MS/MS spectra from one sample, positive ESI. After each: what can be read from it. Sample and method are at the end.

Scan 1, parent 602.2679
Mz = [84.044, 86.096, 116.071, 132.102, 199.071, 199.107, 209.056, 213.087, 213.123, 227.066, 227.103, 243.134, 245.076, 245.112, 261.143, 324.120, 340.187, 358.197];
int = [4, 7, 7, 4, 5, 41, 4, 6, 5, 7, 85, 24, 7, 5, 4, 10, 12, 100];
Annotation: Ion C25H40N5O12+, likely [M+H]+ of C25H39N5O12; structure open. Likely class: Polypeptides. Elutes at 3.2 min.
Annotated peaks: m/z 84.044 C4H6NO+ | m/z 86.096 C5H12N+ | m/z 116.071 C5H10NO2+ | m/z 132.102 C6H14NO2+ | m/z 199.071 C8H11N2O4+ | m/z 199.107 C9H15N2O3+ | m/z 209.056 C9H9N2O4+ | m/z 213.087 C9H13N2O4+ | m/z 213.123 C10H17N2O3+ | m/z 227.066 C9H11N2O5+ | m/z 227.103 C10H15N2O4+ | m/z 243.134 C11H19N2O4+ | m/z 245.076 C9H13N2O6+ | m/z 324.120 C14H18N3O6+ | m/z 340.187 C16H26N3O5+ | m/z 358.197 C16H28N3O6+

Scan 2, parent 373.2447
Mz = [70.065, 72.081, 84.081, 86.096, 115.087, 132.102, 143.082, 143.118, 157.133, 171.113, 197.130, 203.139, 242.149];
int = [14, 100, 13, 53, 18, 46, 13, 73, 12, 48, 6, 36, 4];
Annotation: Ion C17H33N4O5+, likely [M+H]+ of C17H32N4O5; structure open. Likely class: Polypeptides. Elutes at 3.2 min.
Structure candidates for C17H32N4O5 [M+H]+, most likely first: CCC(C)C(NC(=O)C(C)NC(=O)C(N)C(C)C)C(=O)NC(C)C(=O)O, p=0.09 | CCC(C)C(NC(=O)C(NC(=O)C(C)N)C(C)C)C(=O)NC(C)C(=O)O, p=0.06 | CCC(C)C(NC(=O)CN)C(=O)NC(CC(C)C)C(=O)NC(C)C(=O)O, p=0.05 | other, p=0.80
Annotated peaks: m/z 70.065 C4H8N+ | m/z 72.081 C4H10N+ | m/z 84.081 C5H10N+ | m/z 86.096 C5H12N+ | m/z 115.087 C5H11N2O+ | m/z 132.102 C6H14NO2+ | m/z 143.082 C6H11N2O2+ | m/z 143.118 C7H15N2O+ | m/z 157.133 C8H17N2O+ | m/z 171.113 C8H15N2O2+ | m/z 203.139 C9H19N2O3+ (loss of C8H14N2O2) | m/z 242.149 C11H20N3O3+ (loss of C6H13NO2)

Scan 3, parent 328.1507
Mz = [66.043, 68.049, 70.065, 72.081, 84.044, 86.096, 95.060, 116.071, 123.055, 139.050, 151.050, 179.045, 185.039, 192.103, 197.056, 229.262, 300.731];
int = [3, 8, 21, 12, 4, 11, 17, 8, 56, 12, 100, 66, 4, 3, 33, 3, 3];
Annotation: Ion C14H22N3O6+, likely [M+H]+ of C14H21N3O6; structure open. Likely class: Carboxylic acids and derivatives. Elutes at 3.2 min.
Annotated peaks: m/z 68.049 C4H6N+ | m/z 70.065 C4H8N+ | m/z 72.081 C4H10N+ | m/z 86.096 C5H12N+ | m/z 95.060 C5H7N2+ | m/z 116.071 C5H10NO2+ | m/z 123.055 C6H7N2O+ | m/z 139.050 C6H7N2O2+ (loss of C8H15NO4) | m/z 151.050 C7H7N2O2+ (loss of C7H15NO4) | m/z 179.045 C8H7N2O3+ (loss of C6H15NO3) | m/z 197.056 C8H9N2O4+ (loss of C6H13NO2)

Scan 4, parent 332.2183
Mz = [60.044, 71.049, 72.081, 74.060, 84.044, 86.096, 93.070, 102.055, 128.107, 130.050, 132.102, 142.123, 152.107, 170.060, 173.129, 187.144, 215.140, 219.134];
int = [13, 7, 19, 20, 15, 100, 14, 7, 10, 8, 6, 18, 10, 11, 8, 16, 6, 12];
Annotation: Ion C15H30N3O5+, likely [M+H]+ of C15H29N3O5; structure open. Elutes at 3.3 min.
Structure candidates for C15H29N3O5 [M+H]+, most likely first: Leu-Thr-Val, CC(C)CC(N)C(=O)NC(C(=O)NC(C(=O)O)C(C)C)C(C)O, p=0.07 | Ile-Thr-Val, CCC(C)C(N)C(=O)NC(C(=O)NC(C(=O)O)C(C)C)C(C)O, p=0.05 | other, p=0.88
Annotated peaks: m/z 60.044 C2H6NO+ | m/z 71.049 C4H7O+ | m/z 72.081 C4H10N+ | m/z 74.060 C3H8NO+ | m/z 84.044 C4H6NO+ | m/z 86.096 C5H12N+ | m/z 93.070 C7H9+ | m/z 102.055 C4H8NO2+ | m/z 128.107 C7H14NO+ | m/z 130.050 C5H8NO3+ | m/z 132.102 C6H14NO2+ | m/z 142.123 C8H16NO+ (loss of C7H14N2O4) | m/z 152.107 C9H14NO+ (loss of C6H16N2O4) | m/z 170.060 C11H8NO+ (loss of C4H22N2O4) | m/z 173.129 C8H17N2O2+ (loss of C7H13NO3) | m/z 187.144 C9H19N2O2+ (loss of C6H11NO3) | m/z 215.140 C10H19N2O3+ (loss of C5H11NO2) | m/z 219.134 C9H19N2O4+ (loss of C6H11NO)

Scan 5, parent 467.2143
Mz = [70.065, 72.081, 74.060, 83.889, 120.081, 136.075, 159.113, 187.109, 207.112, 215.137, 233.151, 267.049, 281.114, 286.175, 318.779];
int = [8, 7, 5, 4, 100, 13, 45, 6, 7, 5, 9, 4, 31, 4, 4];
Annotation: Ion C21H31N4O8+, likely [M+H]+ of C21H30N4O8; structure open. Likely class: Polypeptides. Elutes at 3.3 min.
Structure candidates for C21H30N4O8 [M+H]+, most likely first: CC(C)C(NC(=O)C(N)CO)C(=O)NC(Cc1ccccc1)C(=O)NC(CC(=O)O)C(=O)O (in silico), p=0.12 | other, p=0.88
Annotated peaks: m/z 70.065 C4H8N+ | m/z 72.081 C4H10N+ | m/z 74.060 C3H8NO+ | m/z 120.081 C8H10N+ | m/z 136.075 C8H10NO+ | m/z 159.113 C7H15N2O2+ | m/z 187.109 C8H15N2O3+ | m/z 207.112 C11H15N2O2+

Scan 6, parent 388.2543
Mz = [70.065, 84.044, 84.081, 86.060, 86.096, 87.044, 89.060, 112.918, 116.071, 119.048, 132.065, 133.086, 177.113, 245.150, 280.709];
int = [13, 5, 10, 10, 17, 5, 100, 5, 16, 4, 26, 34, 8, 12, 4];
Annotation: Ion formula C16H38NO9+; adduct and structure open. Likely class: Organooxygen compounds. Elutes at 3.3 min.
Annotated peaks: m/z 87.044 C4H7O2+ | m/z 89.060 C4H9O2+ | m/z 133.086 C6H13O3+ | m/z 177.113 C8H17O4+

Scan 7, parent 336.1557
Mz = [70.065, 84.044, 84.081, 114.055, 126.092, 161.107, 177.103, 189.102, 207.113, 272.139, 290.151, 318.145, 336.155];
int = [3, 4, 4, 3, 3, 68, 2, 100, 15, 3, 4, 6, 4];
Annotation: Ion C16H22N3O5+, likely [M+H]+ of C16H21N3O5; structure open. Likely class: Carboxylic acids and derivatives. Elutes at 3.3 min.
Annotated peaks: m/z 84.044 C4H6NO+ | m/z 84.081 C5H10N+ | m/z 161.107 C10H13N2+ (loss of C6H9NO5) | m/z 189.102 C11H13N2O+ (loss of C5H9NO4) | m/z 207.113 C11H15N2O2+ (loss of C5H7NO3) | m/z 318.145 C16H20N3O4+ (loss of H2O) | m/z 336.155 C16H22N3O5+ precursor

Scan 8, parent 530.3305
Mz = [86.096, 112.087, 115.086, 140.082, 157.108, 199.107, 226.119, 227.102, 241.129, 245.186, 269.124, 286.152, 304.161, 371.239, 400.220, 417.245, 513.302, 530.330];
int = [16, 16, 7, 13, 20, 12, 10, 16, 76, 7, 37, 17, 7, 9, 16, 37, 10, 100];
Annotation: Ion C23H44N7O7+, likely [M+H]+ of C23H43N7O7; structure open. Elutes at 3.3 min.
Annotated peaks: m/z 86.096 C5H12N+ | m/z 112.087 C5H10N3+ | m/z 115.086 C5H11N2O+ | m/z 140.082 C6H10N3O+ | m/z 157.108 C6H13N4O+ | m/z 199.107 C9H15N2O3+ | m/z 226.119 C10H16N3O3+ | m/z 227.102 C10H15N2O4+ | m/z 241.129 C10H17N4O3+ | m/z 245.186 C12H25N2O3+ | m/z 269.124 C11H17N4O4+ | m/z 286.152 C11H20N5O4+ | m/z 304.161 C11H22N5O5+ | m/z 371.239 C16H31N6O4+ (loss of C7H13NO3) | m/z 400.220 C17H30N5O6+ (loss of C6H14N2O) | m/z 417.245 C17H33N6O6+ (loss of C6H11NO) | m/z 513.302 C23H41N6O7+ (loss of NH3) | m/z 530.330 C23H44N7O7+ precursor

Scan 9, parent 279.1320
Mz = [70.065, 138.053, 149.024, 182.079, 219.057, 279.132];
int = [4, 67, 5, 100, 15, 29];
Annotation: Ion C12H20N2NaO4+, likely [M+Na]+ of C12H20N2O4; structure open. Likely class: Carboxylic acids and derivatives. Elutes at 3.4 min.
Structure candidates for C12H20N2O4 [M+Na]+, most likely first: CC(=O)NC(C(=O)N1CCCC1C(=O)O)C(C)C, p=0.26 | other, p=0.74
Annotated peaks: m/z 70.065 C4H8N+ | m/z 138.053 C5H9NNaO2+ (loss of C7H11NO2) | m/z 149.024 C8H5O3+ (loss of C4H15N2NaO) | m/z 182.079 C7H13NNaO3+ (loss of C5H7NO) | m/z 279.132 C12H20N2NaO4+ precursor

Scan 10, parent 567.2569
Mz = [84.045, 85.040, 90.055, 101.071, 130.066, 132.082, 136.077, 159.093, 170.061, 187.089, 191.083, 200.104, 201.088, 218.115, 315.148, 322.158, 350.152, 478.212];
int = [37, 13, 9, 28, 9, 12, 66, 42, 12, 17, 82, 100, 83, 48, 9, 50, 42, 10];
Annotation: Ion C28H35N6O7+, likely [M+H]+ of C28H34N6O7; structure open. Elutes at 3.4 min.
Structure candidates for C28H34N6O7 [M+H]+, most likely first: CC(NC(=O)C(CCC(N)=O)NC(=O)C(Cc1c[nH]c2ccccc12)NC(=O)C(N)Cc1ccc(O)cc1)C(=O)O (in silico), p=0.13 | CC(NC(=O)C(CCC(N)=O)NC(=O)C(Cc1ccc(O)cc1)NC(=O)C(N)Cc1c[nH]c2ccccc12)C(=O)O (in silico), p=0.03 | other, p=0.84
Annotated peaks: m/z 84.045 C4H6NO+ | m/z 85.040 C3H5N2O+ | m/z 90.055 C3H8NO2+ | m/z 101.071 C4H9N2O+ | m/z 130.066 C9H8N+ | m/z 132.082 C9H10N+ | m/z 136.077 C8H10NO+ | m/z 201.088 C9H9N6+ | m/z 322.158 C24H20N+

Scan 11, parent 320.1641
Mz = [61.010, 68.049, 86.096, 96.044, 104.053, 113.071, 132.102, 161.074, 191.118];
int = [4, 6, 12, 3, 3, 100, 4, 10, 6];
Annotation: Ion C13H26N3O4S+, likely [M+H]+ of C13H25N3O4S; structure open. Likely class: Carboxylic acids and derivatives. Elutes at 3.5 min.
Annotated peaks: m/z 61.010 C2H5S+ | m/z 68.049 C4H6N+ | m/z 86.096 C5H12N+ | m/z 113.071 C5H9N2O+ | m/z 132.102 C6H14NO2+ (loss of C7H12N2O2S) | m/z 161.074 C6H13N2OS+ (loss of C7H13NO3) | m/z 191.118 C11H15N2O+ (loss of C2H11NO3S)

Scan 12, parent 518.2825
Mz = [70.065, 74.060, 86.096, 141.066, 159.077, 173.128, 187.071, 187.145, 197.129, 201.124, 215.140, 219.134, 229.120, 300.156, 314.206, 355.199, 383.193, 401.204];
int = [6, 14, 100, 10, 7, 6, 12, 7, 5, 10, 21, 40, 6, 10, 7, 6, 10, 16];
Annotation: Ion C22H40N5O9+, likely [M+H]+ of C22H39N5O9; structure open. Elutes at 3.5 min.
Annotated peaks: m/z 70.065 C4H8N+ | m/z 74.060 C3H8NO+ | m/z 86.096 C5H12N+ | m/z 141.066 C6H9N2O2+ | m/z 159.077 C6H11N2O3+ | m/z 173.128 C8H17N2O2+ | m/z 187.071 C7H11N2O4+ | m/z 187.145 C9H19N2O2+ | m/z 197.129 C10H17N2O2+ | m/z 201.124 C9H17N2O3+ | m/z 215.140 C10H19N2O3+ | m/z 219.134 C9H19N2O4+ | m/z 300.156 C13H22N3O5+ | m/z 383.193 C17H27N4O6+ (loss of C5H13NO3)

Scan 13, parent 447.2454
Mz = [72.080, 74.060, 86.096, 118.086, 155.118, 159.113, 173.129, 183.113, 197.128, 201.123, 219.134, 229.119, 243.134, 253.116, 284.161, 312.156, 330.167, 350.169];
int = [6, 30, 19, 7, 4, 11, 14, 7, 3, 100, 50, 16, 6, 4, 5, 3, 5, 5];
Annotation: Ion C19H35N4O8+, likely [M+H]+ of C19H34N4O8; structure open. Likely class: Polypeptides. Elutes at 3.6 min.
Annotated peaks: m/z 72.080 C4H10N+ | m/z 74.060 C3H8NO+ | m/z 86.096 C5H12N+ | m/z 118.086 C5H12NO2+ | m/z 155.118 C8H15N2O+ | m/z 159.113 C7H15N2O2+ | m/z 173.129 C8H17N2O2+ | m/z 183.113 C9H15N2O2+ | m/z 201.123 C9H17N2O3+ | m/z 219.134 C9H19N2O4+ | m/z 229.119 C10H17N2O4+ | m/z 243.134 C11H19N2O4+ | m/z 284.161 C13H22N3O4+ (loss of C6H13NO4)

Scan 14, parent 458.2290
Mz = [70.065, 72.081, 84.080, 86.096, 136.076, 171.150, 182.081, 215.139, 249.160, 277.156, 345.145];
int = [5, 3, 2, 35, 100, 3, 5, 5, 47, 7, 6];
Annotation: Ion C24H32N3O6+, likely [M+H]+ of C24H31N3O6; structure open. Likely class: Polypeptides. Elutes at 3.6 min.
Structure candidates for C24H31N3O6 [M+H]+, most likely first: Tyr-Leu-Tyr, CC(C)CC(NC(=O)C(N)Cc1ccc(O)cc1)C(=O)NC(Cc1ccc(O)cc1)C(=O)O, p=0.45 | other, p=0.55
Annotated peaks: m/z 70.065 C4H8N+ | m/z 86.096 C5H12N+ | m/z 136.076 C8H10NO+ | m/z 182.081 C9H12NO3+ | m/z 215.139 C10H19N2O3+ | m/z 249.160 C14H21N2O2+ | m/z 345.145 C18H21N2O5+ (loss of C6H11NO)

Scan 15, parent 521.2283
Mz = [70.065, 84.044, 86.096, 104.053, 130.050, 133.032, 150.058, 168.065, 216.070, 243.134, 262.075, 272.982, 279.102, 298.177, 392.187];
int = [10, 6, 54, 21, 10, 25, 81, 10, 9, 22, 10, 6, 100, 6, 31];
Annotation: Ion C21H37N4O9S+, likely [M+H]+ of C21H36N4O9S; structure open. Likely class: Carboxylic acids and derivatives. Elutes at 3.6 min.
Annotated peaks: m/z 70.065 C4H8N+ | m/z 84.044 C4H6NO+ | m/z 86.096 C5H12N+ | m/z 104.053 C4H10NS+ | m/z 130.050 C5H8NO3+ | m/z 133.032 C5H9O2S+ | m/z 150.058 C5H12NO2S+ | m/z 168.065 C8H10NO3+ | m/z 243.134 C11H19N2O4+ | m/z 279.102 C18H15O3+ | m/z 298.177 C14H24N3O4+

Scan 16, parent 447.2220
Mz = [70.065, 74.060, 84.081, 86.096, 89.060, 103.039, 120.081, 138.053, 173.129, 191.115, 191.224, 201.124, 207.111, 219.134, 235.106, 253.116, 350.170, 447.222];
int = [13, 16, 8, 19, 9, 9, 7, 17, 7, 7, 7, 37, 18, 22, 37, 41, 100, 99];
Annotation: Ion C20H32N4NaO6+, likely [M+Na]+ of C20H32N4O6; structure open. Likely class: Polypeptides. Elutes at 3.6 min.
Annotated peaks: m/z 70.065 C4H8N+ | m/z 74.060 C3H8NO+ | m/z 84.081 C5H10N+ | m/z 86.096 C5H12N+ | m/z 89.060 C4H9O2+ | m/z 103.039 C4H7O3+ | m/z 120.081 C8H10N+ | m/z 138.053 C5H9NNaO2+ | m/z 191.115 C9H16N2NaO+ | m/z 201.124 C9H17N2O3+ | m/z 207.111 C9H16N2NaO2+ | m/z 235.106 C10H16N2NaO3+ | m/z 253.116 C10H18N2NaO4+ (loss of C10H14N2O2) | m/z 447.222 C20H32N4NaO6+ precursor

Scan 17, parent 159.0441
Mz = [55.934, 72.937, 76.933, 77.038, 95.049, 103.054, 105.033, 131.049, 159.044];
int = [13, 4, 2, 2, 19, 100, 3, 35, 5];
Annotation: Ion formula C10H7O2+; adduct and structure open. Elutes at 3.6 min.
Annotated peaks: m/z 103.054 C8H7+ (loss of C2O2) | m/z 131.049 C9H7O+ (loss of CO) | m/z 159.044 C10H7O2+ precursor

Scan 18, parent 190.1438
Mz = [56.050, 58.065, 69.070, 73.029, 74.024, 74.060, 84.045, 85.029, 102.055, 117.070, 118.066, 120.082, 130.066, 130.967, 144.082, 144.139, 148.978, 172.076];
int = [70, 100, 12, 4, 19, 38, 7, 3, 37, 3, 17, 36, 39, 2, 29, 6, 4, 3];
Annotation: Ion C9H20NO3+, likely [M+H]+ of C9H19NO3; structure open. Likely class: Carboxylic acids and derivatives. Elutes at 3.6 min.
Structure candidates for C9H19NO3 [M+H]+, most likely first: 2-amino-4-(3-methylbutoxy)butanoic acid, CC(C)CCOCCC(N)C(=O)O, p=0.21 | 2-amino-4-pentoxybutanoic acid, CCCCCOCCC(N)C(=O)O, p=0.03 | other, p=0.76
Annotated peaks: m/z 56.050 C3H6N+ (loss of C6H14O3) | m/z 58.065 C3H8N+ (loss of C6H12O3) | m/z 69.070 C5H9+ (loss of C4H11NO3) | m/z 73.029 C3H5O2+ (loss of C6H15NO) | m/z 74.024 C2H4NO2+ (loss of C7H16O) | m/z 74.060 C3H8NO+ (loss of C6H12O2) | m/z 84.045 C4H6NO+ (loss of C5H14O2) | m/z 102.055 C4H8NO2+ (loss of C5H12O) | m/z 120.082 C8H10N+ (loss of CH10O3) | m/z 144.139 C8H18NO+ (loss of CH2O2)

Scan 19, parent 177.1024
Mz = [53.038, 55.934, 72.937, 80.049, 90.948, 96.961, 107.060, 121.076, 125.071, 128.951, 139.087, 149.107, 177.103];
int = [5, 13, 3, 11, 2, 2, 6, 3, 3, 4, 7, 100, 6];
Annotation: Ion formula probably C10H13N2O+. Elutes at 3.6 min.
Annotated peaks: m/z 53.038 C4H5+ (loss of C6H8N2O) | m/z 80.049 C5H6N+ (loss of C5H7NO) | m/z 107.060 C6H7N2+ (loss of C4H6O) | m/z 139.087 C7H11N2O+ (loss of C3H2) | m/z 149.107 C9H13N2+ (loss of CO) | m/z 177.103 C10H13N2O+ precursor

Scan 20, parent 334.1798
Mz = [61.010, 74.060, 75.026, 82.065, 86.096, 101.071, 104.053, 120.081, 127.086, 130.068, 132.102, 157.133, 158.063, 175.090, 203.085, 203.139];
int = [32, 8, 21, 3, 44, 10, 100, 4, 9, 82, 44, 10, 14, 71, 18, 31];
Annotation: Ion C14H28N3O4S+, likely [M+H]+ of C14H27N3O4S; structure open. Likely class: Carboxylic acids and derivatives. Elutes at 3.7 min.
Structure candidates for C14H27N3O4S [M+H]+, most likely first: Met-Ala-Leu, CSCCC(N)C(=O)NC(C)C(=O)NC(CC(C)C)C(=O)O, p=0.20 | Met-Ala-Ile, CCC(C)C(NC(=O)C(C)NC(=O)C(N)CCSC)C(=O)O, p=0.03 | other, p=0.77
Annotated peaks: m/z 61.010 C2H5S+ | m/z 74.060 C3H8NO+ | m/z 75.026 C3H7S+ | m/z 86.096 C5H12N+ | m/z 101.071 C4H9N2O+ | m/z 104.053 C4H10NS+ | m/z 127.086 C6H11N2O+ | m/z 130.068 C6H12NS+ | m/z 132.102 C6H14NO2+ | m/z 157.133 C8H17N2O+ (loss of C6H11NO3S) | m/z 158.063 C7H12NOS+ (loss of C7H16N2O3) | m/z 175.090 C7H15N2OS+ (loss of C7H13NO3) | m/z 203.085 C8H15N2O2S+ (loss of C6H13NO2) | m/z 203.139 C9H19N2O3+ (loss of C5H9NOS)

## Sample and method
Organism: Amycolatopsis japonicum
MS platform: Orbitrap ID-X
Preparation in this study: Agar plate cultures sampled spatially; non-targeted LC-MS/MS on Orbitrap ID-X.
Genotype: EDDS gene deletion mutant
Setting: agar plate
Dataset: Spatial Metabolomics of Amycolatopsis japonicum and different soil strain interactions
